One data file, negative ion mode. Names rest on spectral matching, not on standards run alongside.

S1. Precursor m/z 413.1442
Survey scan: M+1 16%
59.0138/18.73[C2H3O2-] 71.0134/5.78[C3H3O2-] 75.0087/13.79[C2H3O3-] 85.0293/25.03[C4H5O2-] 87.0083/5.19[C3H3O3-] 95.0137/6.46[C5H3O2-] 99.0087/12.17[C4H3O3-] 103.0035/9.04[C3H3O4-] 113.0242/100.00[C5H5O3-] 117.0191/9.87[C4H5O4-] 129.0188/5.70[C5H5O4-] 175.0245/28.78[C6H7O6-] 237.1127/68.47[C13H17O4- loss of C6H8O6] 284.1146/13.57
Interpretation: The ion is C19H25O10-. Retention time: 226 s. Energy setting: 30.

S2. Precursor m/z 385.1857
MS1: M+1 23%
59.0137/37.11[C2H3O2-] 71.0137/35.69[C3H3O2-] 72.9930/36.79[C2HO3-] 75.0086/100.00[C2H3O3-] 85.0293/38.43[C4H5O2-] 87.0086/31.40[C3H3O3-] 89.0242/27.08[C3H5O3-] 103.0034/29.96[C3H3O4-] 113.0241/87.21[C5H5O3-] 114.0276/27.25 131.0347/17.02[C5H7O4-] 193.0349/39.36[C6H9O7- loss of C13H20O] 194.0386/17.47 385.1849/14.65[precursor]
Interpretation: C19H29O8-; most likely C19H30O8 as [M-H]-. No structure assigned. Retention time: 226 s. Energy setting: 30.

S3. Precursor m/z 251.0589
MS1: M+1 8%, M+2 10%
80.9650/100.00[HO3S- loss of C9H14O3] 169.0867/7.62[C9H13O3- loss of H2O3S] 207.0693/7.32[C8H15O4S- loss of CO2] 251.0589/13.71[precursor]
Interpretation: C9H15O6S-; most likely C9H16O6S as [M-H]-. No structure assigned. Retention time: 226 s. Energy setting: 30.

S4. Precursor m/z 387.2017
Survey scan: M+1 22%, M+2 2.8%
59.0137/3.63[C2H3O2-] 71.0137/5.41[C3H3O2-] 72.9929/1.75[C2HO3-] 75.0086/19.12[C2H3O3-] 85.0294/7.92[C4H5O2-] 87.0085/3.83[C3H3O3-] 89.0242/1.83[C3H5O3-] 113.0242/14.11[C5H5O3-] 129.0191/1.57[C5H5O4-] 157.0141/2.06[C6H5O5-] 175.0246/2.03[C6H7O6-] 193.0345/1.67[C6H9O7- loss of C13H22O] 369.1904/2.85[C19H29O7- loss of H2O] 387.2010/100.00[precursor]
Interpretation: C19H31O8-; most likely C19H32O8 as [M-H]-. No structure assigned. Retention time: 227 s. Energy setting: 30.

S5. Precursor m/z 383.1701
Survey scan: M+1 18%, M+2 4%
59.0137/32.35[C2H3O2-] 71.0137/15.45[C3H3O2-] 72.9930/52.83[C2HO3-] 73.0294/12.12[C3H5O2-] 85.0293/16.22[C4H5O2-] 89.0242/34.35[C3H5O3-] 101.0241/21.67[C4H5O3-] 103.0035/41.92[C3H3O4-] 113.0242/69.68[C5H5O3-] 124.0766/18.48 131.0347/33.89[C5H7O4-] 133.0141/12.94[C4H5O5-] 193.0349/100.00[C6H9O7- loss of C13H18O] 257.1653/79.54
Interpretation: C19H27O8-; most likely C19H28O8 as [M-H]-. No structure assigned. Retention time: 229 s. Energy setting: 30.

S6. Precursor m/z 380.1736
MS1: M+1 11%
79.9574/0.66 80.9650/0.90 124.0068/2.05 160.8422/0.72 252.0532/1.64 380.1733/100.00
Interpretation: Unassigned. Retention time: 229 s. Energy setting: 30.

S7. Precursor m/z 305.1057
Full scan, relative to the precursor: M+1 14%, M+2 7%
80.9650/85.45[HO3S-] 96.9598/8.80[HO4S-] 205.1228/4.75[C13H17O2- loss of H4O4S] 223.1333/100.00[C13H19O3- loss of H2O3S]
Interpretation: Tentative composition C13H21O6S-. Retention time: 229 s. Energy setting: 30.

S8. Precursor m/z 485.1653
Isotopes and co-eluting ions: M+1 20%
59.0138/20.52[C2H3O2-] 71.0137/10.46[C3H3O2-] 75.0086/9.12[C2H3O3-] 85.0294/27.08[C4H5O2-] 95.0138/10.08[C5H3O2-] 99.0086/14.39[C4H3O3-] 113.0242/100.00[C5H5O3-] 117.0191/11.97[C4H5O4-] 175.0244/23.51[C6H7O6-] 233.1178/35.33[C14H17O3-] 250.1205/20.78[C14H18O4-•] 265.1440/22.03[C15H21O4-] 309.1338/22.53[C16H21O6- loss of C6H8O6] 353.2445/8.53
Interpretation: C22H29O12-; most likely C22H30O12 as [M-H]-. No structure assigned. Retention time: 229 s. Energy setting: 30.

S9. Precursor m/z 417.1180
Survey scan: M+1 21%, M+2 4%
59.0137/21.63[C2H3O2-] 75.0086/12.71[C2H3O3-] 85.0294/33.98[C4H5O2-] 87.0087/6.13[C3H3O3-] 95.0137/10.97[C5H3O2-] 99.0086/16.80[C4H3O3-] 103.0034/7.60[C3H3O4-] 113.0242/100.00[C5H5O3-] 117.0191/12.11[C4H5O4-] 121.0293/8.14[C7H5O2-] 129.0191/7.29[C5H5O4-] 175.0244/14.42[C6H7O6-] 241.0865/46.61[C15H13O3- loss of C6H8O6] 417.1144/6.32[precursor]
Interpretation: C21H21O9-; most likely C21H22O9 as [M-H]-. No structure assigned. Retention time: 230 s. Energy setting: 30.
Candidates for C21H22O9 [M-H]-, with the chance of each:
  Equol 7-O-glucuronide, O=C(O)C1OC(Oc2ccc3c(c2)OCC(c2ccc(O)cc2)C3)C(O)C(O)C1O (0.07)
  Equol 4'-O-glucuronide, O=C(O)C1OC(Oc2ccc(C3COc4cc(O)ccc4C3)cc2)C(O)C(O)C1O (0.05)
  something else (0.88)

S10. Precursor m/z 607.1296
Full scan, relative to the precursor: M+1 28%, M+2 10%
83.0136/9.72[C4H3O2-] 85.0293/98.68[C4H5O2-] 99.0450/15.01[C5H7O2-] 111.0085/39.84[C5H3O3-] 127.0398/36.94[C6H7O3-] 129.0191/41.04[C5H5O4-] 153.0553/13.68[C8H9O3-] 171.0294/12.65[C7H7O5-] 175.0397/14.49[C10H7O3-] 193.0503/100.00[C10H9O4-] 197.0452/80.76[C9H9O5-] 237.0762/11.35[C12H13O5-] 265.0714/41.99[C13H13O6-] 327.0709/10.24[C14H15O9-]
Interpretation: C27H27O16-; most likely C27H28O16 as [M-H]-. No structure assigned. Retention time: 231 s. Energy setting: 30.

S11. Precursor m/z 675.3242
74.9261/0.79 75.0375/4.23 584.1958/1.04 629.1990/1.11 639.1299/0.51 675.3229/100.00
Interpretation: Unknown. Retention time: 231 s. Energy setting: 30.

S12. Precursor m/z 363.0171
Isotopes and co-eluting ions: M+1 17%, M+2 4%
268.0372/5.64 283.0602/100.00[C16H11O5- loss of SO3]
Interpretation: C16H11O8S-; most likely C16H12O8S as [M-H]-. No structure assigned. Retention time: 232 s. Energy setting: 30.

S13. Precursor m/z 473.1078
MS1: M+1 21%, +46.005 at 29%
268.0371/48.63[C15H8O5-•] 269.0448/100.00[C15H9O5-] 291.0654/4.20[C18H11O4- loss of C5H10O7] 311.0553/13.34[C17H11O6- loss of C6H10O5] 473.1080/20.96[precursor]
Interpretation: The ion is C23H21O11-. Retention time: 232 s. Energy setting: 30.

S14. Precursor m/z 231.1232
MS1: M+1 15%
59.0137/21.26[C2H3O2- loss of C9H16O3] 80.9651/14.51 151.1130/4.20[C10H15O- loss of CH4O4] 169.1231/33.45[C10H17O2- loss of CH2O3] 171.1023/100.00[C9H15O3- loss of C2H4O2] 213.1126/10.67[C11H17O4- loss of H2O] 231.1235/51.95[precursor]
Interpretation: The ion is C11H19O5-. Likely class: Hydroxy acids and derivatives. Retention time: 232 s. Energy setting: 30.

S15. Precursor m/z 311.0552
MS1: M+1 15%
268.0369/100.00[C15H8O5-•] 311.0556/7.24[precursor]
Interpretation: C17H11O6-; most likely C17H12O6 as [M-H]-. No structure assigned. Retention time: 233 s. Energy setting: 30.

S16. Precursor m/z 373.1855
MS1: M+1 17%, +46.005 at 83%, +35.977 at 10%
59.0137/76.71[C2H3O2-] 71.0137/33.33[C3H3O2-] 85.0295/4.10 89.0242/100.00[C3H5O3-] 101.0242/54.39[C4H5O3-] 113.0242/31.37[C5H5O3-] 119.0347/62.01[C4H7O4-] 149.0455/4.09 193.1229/14.82[C12H17O2- loss of C6H12O6] 373.1881/24.79[precursor]
Interpretation: Putatively 2-[2-[(Z)-pent-2-enyl]-3-[3,4,5-trihydroxy-6-(hydroxymethyl)oxan-2-yl]oxycyclopentyl]acetic acid (C18H30O8, [M-H]-): CCC=CCC1C(CC(=O)O)CCC1OC1OC(CO)C(O)C(O)C1O A positional isomer or stereoisomer could give the same spectrum. Class: Fatty Acyls. Retention time: 233 s. Energy setting: 30.

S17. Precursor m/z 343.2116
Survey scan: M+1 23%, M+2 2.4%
83.0501/1.37[C5H7O-] 135.0813/5.54[C9H11O-] 153.0921/2.45[C9H13O2- loss of C9H18O4] 163.0611/6.72[C6H11O5- loss of C12H20O] 171.1023/8.89[C9H15O3- loss of C9H16O3] 201.1124/3.33[C10H17O4- loss of C8H14O2] 249.1487/3.29[C15H21O3- loss of C3H10O3] 267.1596/1.68[C15H23O4- loss of C3H8O2] 285.1696/3.04[C15H25O5- loss of C3H6O] 289.1800/2.11[C18H25O3- loss of 3 H2O] 297.1337/1.74 307.1910/1.95[C18H27O4- loss of 2 H2O] 325.2015/4.94[C18H29O5- loss of H2O] 343.2114/100.00[precursor]
Interpretation: The ion is C18H31O6-. Likely class: Fatty Acyls. Retention time: 235 s. Energy setting: 30.

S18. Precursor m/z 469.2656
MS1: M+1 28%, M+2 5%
114.0558/67.63[C5H8NO2-] 115.0511/79.39[C4H7N2O2-] 127.0512/8.74[C5H7N2O2-] 140.0712/7.09[C7H10NO2-] 145.0616/100.00[C5H9N2O3-] 221.1652/8.23[C13H21N2O-] 227.1399/5.97[C11H19N2O3-] 280.2027/10.47[C15H26N3O2- loss of C7H11NO5] 324.1912/6.34[C16H26N3O4- loss of C6H11NO3] 353.2537/8.56 395.2654/24.95[C20H35N4O4- loss of C2H2O3] 439.2549/26.98[C21H35N4O6- loss of CH2O] 451.2555/9.55[C22H35N4O6- loss of H2O] 469.2668/73.83[precursor]
Interpretation: C22H37N4O7-; most likely C22H38N4O7 as [M-H]-. No structure assigned. Retention time: 235 s. Energy setting: 30.

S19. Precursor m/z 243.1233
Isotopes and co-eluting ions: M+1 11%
99.0086/18.30[C4H3O3- loss of C8H16O2] 181.1230/23.02[C11H17O2- loss of CH2O3] 199.1335/27.64[C11H19O3- loss of CO2] 207.1023/28.78[C12H15O3- loss of 2 H2O] 225.1127/100.00[C12H17O4- loss of H2O] 243.1232/54.49[precursor]
Interpretation: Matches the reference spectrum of 4-Oxododecanedioic acid. Formula C12H20O5, ion [M-H]-, structure C(CCCCC(=O)O)CCC(=O)CCC(=O)O. Shorthand FA 12:2;O3. (Organic acids and derivatives > Keto acids and derivatives). Retention time: 235 s. Energy setting: 30.

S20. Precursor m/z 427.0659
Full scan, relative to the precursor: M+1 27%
85.0294/4.30[C4H5O2-] 269.0448/100.00[C15H9O5- loss of C6H6O5]
Interpretation: C21H15O10-; most likely C21H16O10 as [M-H]-. No structure assigned. Retention time: 236 s. Energy setting: 30.

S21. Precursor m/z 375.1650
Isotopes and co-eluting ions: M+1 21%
59.0138/5.25[C2H3O2-] 71.0136/4.66[C3H3O2-] 75.0086/18.77[C2H3O3-] 85.0294/28.88[C4H5O2-] 99.0085/5.24[C4H3O3-] 113.0242/30.08[C5H5O3-] 157.0135/6.85[C6H5O5-] 175.0244/7.65[C6H7O6-] 199.1334/15.05[C11H19O3- loss of C6H8O6] 313.1653/5.20[C16H25O6- loss of CH2O3] 315.1437/3.55[C15H23O7- loss of C2H4O2] 331.1778/3.25 357.1542/7.62[C17H25O8- loss of H2O] 375.1649/100.00[precursor]
Interpretation: The ion is C17H27O9-. Retention time: 236 s. Energy setting: 30.

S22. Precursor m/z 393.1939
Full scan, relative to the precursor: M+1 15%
80.9650/42.16[HO3S-] 311.2220/100.00[C18H31O4- loss of H2O3S] 313.1088/5.72 393.1947/30.27[precursor]
Interpretation: The ion is C18H33O7S-. Retention time: 236 s. Energy setting: 30.

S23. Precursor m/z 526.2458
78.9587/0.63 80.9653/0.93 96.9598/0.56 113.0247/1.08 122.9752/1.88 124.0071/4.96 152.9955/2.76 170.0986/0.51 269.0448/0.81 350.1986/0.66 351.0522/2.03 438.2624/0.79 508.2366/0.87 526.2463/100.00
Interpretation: Unknown. Retention time: 237 s. Energy setting: 30.

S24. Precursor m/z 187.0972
125.0969/99.56[C8H13O- loss of CH2O3] 169.0866/9.65[C9H13O3- loss of H2O] 187.0971/100.00[precursor]
Interpretation: C9H15O4-; most likely C9H16O4 as [M-H]-. No structure assigned. Likely class: Fatty Acyls. Retention time: 238 s. Energy setting: 30.
Candidates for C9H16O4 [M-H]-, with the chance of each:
  Azelaic acid, O=C(O)CCCCCCCC(=O)O (0.36)
  something else (0.64)

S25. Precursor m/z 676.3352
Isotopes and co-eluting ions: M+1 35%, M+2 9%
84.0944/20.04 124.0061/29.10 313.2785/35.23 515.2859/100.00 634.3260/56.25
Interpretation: Unassigned. Retention time: 240 s. Energy setting: 30.

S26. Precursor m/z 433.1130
59.0136/8.40[C2H3O2-] 75.0086/4.48[C2H3O3-] 80.9651/5.65 85.0293/18.48[C4H5O2-] 95.0138/5.35[C5H3O2-] 99.0084/7.63[C4H3O3-] 103.0036/4.68[C3H3O4-] 113.0242/59.38[C5H5O3-] 117.0189/6.35[C4H5O4-] 129.0190/4.32[C5H5O4-] 175.0244/9.01[C6H7O6-] 257.0813/100.00[C15H13O4- loss of C6H8O6] 433.1119/4.13[precursor]
Interpretation: C21H21O10-; most likely C21H22O10 as [M-H]-. No structure assigned. Retention time: 243 s. Energy setting: 30.

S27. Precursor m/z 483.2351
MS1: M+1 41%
78.9589/18.20[O3P-] 96.9696/1.74[H2O4P-] 152.9955/20.84[C3H6O5P-] 171.0059/33.01[C3H8O6P-] 391.1878/40.16[C18H32O7P- loss of C3H8O3] 409.1985/3.11[C18H34O8P- loss of C3H6O2] 483.2349/100.00[precursor]
Interpretation: C21H40O10P-; most likely C21H41O10P as [M-H]-. No structure assigned. Likely class: Glycerophospholipids. Retention time: 243 s. Energy setting: 30.

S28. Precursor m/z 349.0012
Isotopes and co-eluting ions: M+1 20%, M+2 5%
269.0446/100.00[C15H9O5- loss of SO3] 349.0011/8.93[precursor]
Interpretation: C15H9O8S-; most likely C15H10O8S as [M-H]-. No structure assigned. Retention time: 245 s. Energy setting: 30.

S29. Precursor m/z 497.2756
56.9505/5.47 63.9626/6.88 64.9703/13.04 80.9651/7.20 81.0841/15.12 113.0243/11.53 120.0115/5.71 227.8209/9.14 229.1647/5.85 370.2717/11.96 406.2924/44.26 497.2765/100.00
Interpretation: Unassigned. Retention time: 246 s. Energy setting: 30.

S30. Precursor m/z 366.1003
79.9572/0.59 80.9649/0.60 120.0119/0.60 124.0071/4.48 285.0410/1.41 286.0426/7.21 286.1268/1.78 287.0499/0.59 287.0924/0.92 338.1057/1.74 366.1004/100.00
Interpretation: No annotation. Retention time: 246 s. Energy setting: 30.

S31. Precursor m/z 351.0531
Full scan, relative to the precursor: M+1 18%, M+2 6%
79.9572/5.10 80.9651/3.60[HO3S-] 121.0292/2.13[C7H5O2-] 199.0068/2.07[C8H7O4S- loss of C8H8O3] 200.9854/1.28[C7H5O5S- loss of C9H10O2] 256.0732/2.13 269.0450/14.40[C15H9O5- loss of CH6O2S] 270.0480/1.22 271.0533/6.98 271.0970/28.15[C16H15O4- loss of SO3] 336.0300/14.01[C15H12O7S-•] 351.0531/100.00[precursor]
Interpretation: C16H15O7S-; most likely C16H16O7S as [M-H]-. No structure assigned. Retention time: 247 s. Energy setting: 30.

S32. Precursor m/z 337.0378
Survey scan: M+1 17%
79.9573/5.26 257.0812/100.00[C15H13O4- loss of SO3] 337.0377/93.31[precursor]
Interpretation: C15H13O7S-; most likely C15H14O7S as [M-H]-. No structure assigned. Retention time: 248 s. Energy setting: 30.

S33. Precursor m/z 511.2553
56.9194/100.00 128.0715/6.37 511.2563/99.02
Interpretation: No confident match or formula. Retention time: 249 s. Energy setting: 30.

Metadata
Sample origin: Mus musculus
Instrument: Thermo Orbitrap Exploris 120
Sample metadata: strain: C57BL/6J; time: 8 weeks; treatment: sodium fluoride (gavage); dose: 12 mg/kg; extract: 80% methanol-water; material: ileal contents
Dataset: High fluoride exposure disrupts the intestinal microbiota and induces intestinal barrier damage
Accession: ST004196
